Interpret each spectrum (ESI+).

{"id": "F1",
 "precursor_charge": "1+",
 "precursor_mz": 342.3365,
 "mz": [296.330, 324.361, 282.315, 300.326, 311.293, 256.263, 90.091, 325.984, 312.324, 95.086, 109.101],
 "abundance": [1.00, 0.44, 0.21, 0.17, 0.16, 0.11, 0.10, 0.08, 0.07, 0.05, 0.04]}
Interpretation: Ion C21H44NO2+, likely [M+H]+ of C21H43NO2; structure open. Retention 42.9 min.
Candidates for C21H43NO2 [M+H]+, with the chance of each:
14% CCCCCCCCCCCCCCCNC(CC(C)C)C(=O)O
9% CCCCCCCCCCCCCCCNC(C(=O)O)C(C)CC
77% none of these
Assigned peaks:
90.091 C4H12NO+
95.086 C7H11+
256.263 C16H34NO+ loss of C5H10O
282.315 C19H40N+ loss of C2H4O2
296.330 C20H42N+ loss of CH2O2
300.326 C19H42NO+ loss of C2H2O
311.293 C20H39O2+ loss of CH5N
312.324 C20H42NO+ loss of CH2O

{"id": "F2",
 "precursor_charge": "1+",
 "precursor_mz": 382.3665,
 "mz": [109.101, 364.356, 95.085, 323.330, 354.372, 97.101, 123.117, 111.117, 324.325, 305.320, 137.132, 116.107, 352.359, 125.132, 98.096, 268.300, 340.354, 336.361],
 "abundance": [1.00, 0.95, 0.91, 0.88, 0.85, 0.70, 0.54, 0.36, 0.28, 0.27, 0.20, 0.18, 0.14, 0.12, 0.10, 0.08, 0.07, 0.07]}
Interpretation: Best formula C24H47NO2 as [M+H]+; not identified further. Retention 43.2 min.
Assigned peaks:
95.085 C7H11+
97.101 C7H13+
98.096 C6H12N+
109.101 C8H13+
111.117 C8H15+
116.107 C6H14NO+
123.117 C9H15+
125.132 C9H17+
137.132 C10H17+
268.300 C18H38N+
305.320 C22H41+ loss of C2H7NO2
323.330 C22H43O+ loss of C2H5NO
324.325 C21H42NO+ loss of C3H6O
336.361 C23H46N+ loss of CH2O2
352.359 C23H46NO+ loss of CH2O
354.372 C23H48NO+ loss of CO
364.356 C24H46NO+ loss of H2O

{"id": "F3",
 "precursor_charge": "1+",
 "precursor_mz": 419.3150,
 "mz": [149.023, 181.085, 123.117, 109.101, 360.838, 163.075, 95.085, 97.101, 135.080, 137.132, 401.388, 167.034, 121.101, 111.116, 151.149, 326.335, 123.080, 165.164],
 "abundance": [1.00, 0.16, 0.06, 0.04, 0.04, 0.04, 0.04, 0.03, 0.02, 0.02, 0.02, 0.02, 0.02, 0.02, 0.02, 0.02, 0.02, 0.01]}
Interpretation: Ion C26H43O4+, likely [M+H]+ of C26H42O4; structure open. Likely class: Benzene and substituted derivatives. Retention 43.4 min.
Candidates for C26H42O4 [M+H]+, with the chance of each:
30% Diisononyl phthalate, CC(C)CCCCCCOC(=O)c1ccccc1C(=O)OCCCCCCC(C)C
3% Octyl decyl phthalate, CCCCCCCCCCOC(=O)c1ccccc1C(=O)OCCCCCCCC
3% Dinonyl phthalate, CCCCCCCCCOC(=O)c1ccccc1C(=O)OCCCCCCCCC
64% none of these
Assigned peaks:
109.101 C8H13+
123.117 C9H15+
149.023 C8H5O3+
163.075 C10H11O2+
181.085 C10H13O3+

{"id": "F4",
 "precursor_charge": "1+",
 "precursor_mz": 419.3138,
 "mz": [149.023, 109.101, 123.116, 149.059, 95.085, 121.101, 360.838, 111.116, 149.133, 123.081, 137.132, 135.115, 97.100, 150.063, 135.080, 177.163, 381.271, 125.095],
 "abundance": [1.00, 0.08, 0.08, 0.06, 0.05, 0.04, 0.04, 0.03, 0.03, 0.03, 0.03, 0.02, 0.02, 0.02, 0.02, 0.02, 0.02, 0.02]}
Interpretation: Ion C26H43O4+, likely [M+H]+ of C26H42O4; structure open. Likely class: Benzene and substituted derivatives. Retention 44.4 min.
Candidates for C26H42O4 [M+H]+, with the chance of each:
30% Diisononyl phthalate, CC(C)CCCCCCOC(=O)c1ccccc1C(=O)OCCCCCCC(C)C
3% Octyl decyl phthalate, CCCCCCCCCCOC(=O)c1ccccc1C(=O)OCCCCCCCC
3% Dinonyl phthalate, CCCCCCCCCOC(=O)c1ccccc1C(=O)OCCCCCCCCC
64% none of these
Assigned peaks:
95.085 C7H11+
109.101 C8H13+
123.116 C9H15+
149.023 C8H5O3+
149.059 C9H9O2+

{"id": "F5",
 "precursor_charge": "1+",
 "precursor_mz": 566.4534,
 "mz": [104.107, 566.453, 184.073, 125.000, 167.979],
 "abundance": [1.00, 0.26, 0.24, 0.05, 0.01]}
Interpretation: Ion formula C30H65NO6P+; adduct and structure open. Likely class: Glycerophospholipids. Retention 44.8 min.
Assigned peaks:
104.107 C5H14NO+
125.000 C2H6O4P+
184.073 C5H15NO4P+
566.453 precursor

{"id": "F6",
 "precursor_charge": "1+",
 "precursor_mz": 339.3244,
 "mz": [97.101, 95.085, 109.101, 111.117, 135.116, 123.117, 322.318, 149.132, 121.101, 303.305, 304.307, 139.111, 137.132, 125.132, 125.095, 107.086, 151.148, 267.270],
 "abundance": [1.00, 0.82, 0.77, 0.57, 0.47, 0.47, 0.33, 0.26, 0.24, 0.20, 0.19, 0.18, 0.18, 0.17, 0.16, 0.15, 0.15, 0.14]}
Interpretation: Ion formula C22H43O2+; adduct and structure open. Retention 45.4 min.
Assigned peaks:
95.085 C7H11+
97.101 C7H13+
107.086 C8H11+
109.101 C8H13+
111.117 C8H15+
121.101 C9H13+
123.117 C9H15+
125.095 C8H13O+
125.132 C9H17+
135.116 C10H15+
137.132 C10H17+
139.111 C9H15O+
149.132 C11H17+
151.148 C11H19+
303.305 C22H39+ loss of 2 H2O

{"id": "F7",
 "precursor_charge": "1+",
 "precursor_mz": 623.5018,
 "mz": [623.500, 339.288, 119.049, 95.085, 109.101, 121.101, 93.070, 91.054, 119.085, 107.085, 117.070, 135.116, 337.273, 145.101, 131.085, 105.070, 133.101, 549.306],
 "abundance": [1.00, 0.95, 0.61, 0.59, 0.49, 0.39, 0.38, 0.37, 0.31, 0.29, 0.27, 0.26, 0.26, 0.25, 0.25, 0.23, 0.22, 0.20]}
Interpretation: Ion C41H67O4+, likely [M+H-H2O]+ of C41H68O5; structure open. Likely class: Glycerolipids. Retention 45.6 min.
Assigned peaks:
91.054 C7H7+
93.070 C7H9+
95.085 C7H11+
105.070 C8H9+
107.085 C8H11+
109.101 C8H13+
117.070 C9H9+
119.049 C8H7O+
119.085 C9H11+
121.101 C9H13+
131.085 C10H11+
133.101 C10H13+
135.116 C10H15+
145.101 C11H13+
337.273 C21H37O3+
339.288 C21H39O3+
623.500 precursor

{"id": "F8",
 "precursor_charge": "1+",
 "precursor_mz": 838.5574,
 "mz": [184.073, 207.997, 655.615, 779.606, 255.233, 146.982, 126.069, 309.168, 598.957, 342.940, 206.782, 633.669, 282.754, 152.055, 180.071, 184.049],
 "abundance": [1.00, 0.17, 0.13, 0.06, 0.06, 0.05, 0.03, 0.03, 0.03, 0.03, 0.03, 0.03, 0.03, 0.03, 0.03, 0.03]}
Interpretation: Lipid PS 40:5 (C46H80NO10P, [M+H]+); chains and positions are not fixed. Retention 45.7 min.
Assigned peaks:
184.073 C5H15NO4P+
255.233 C16H31O2+

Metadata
Source: Homo sapiens
Instrument: LTQ Orbitrap Velos
Sample: method: lipidomics LC-MS/MS, HSST3 column, positive mode; material: primary lung fibroblasts; time: 36 h; treatment: mock infection (control)
Project: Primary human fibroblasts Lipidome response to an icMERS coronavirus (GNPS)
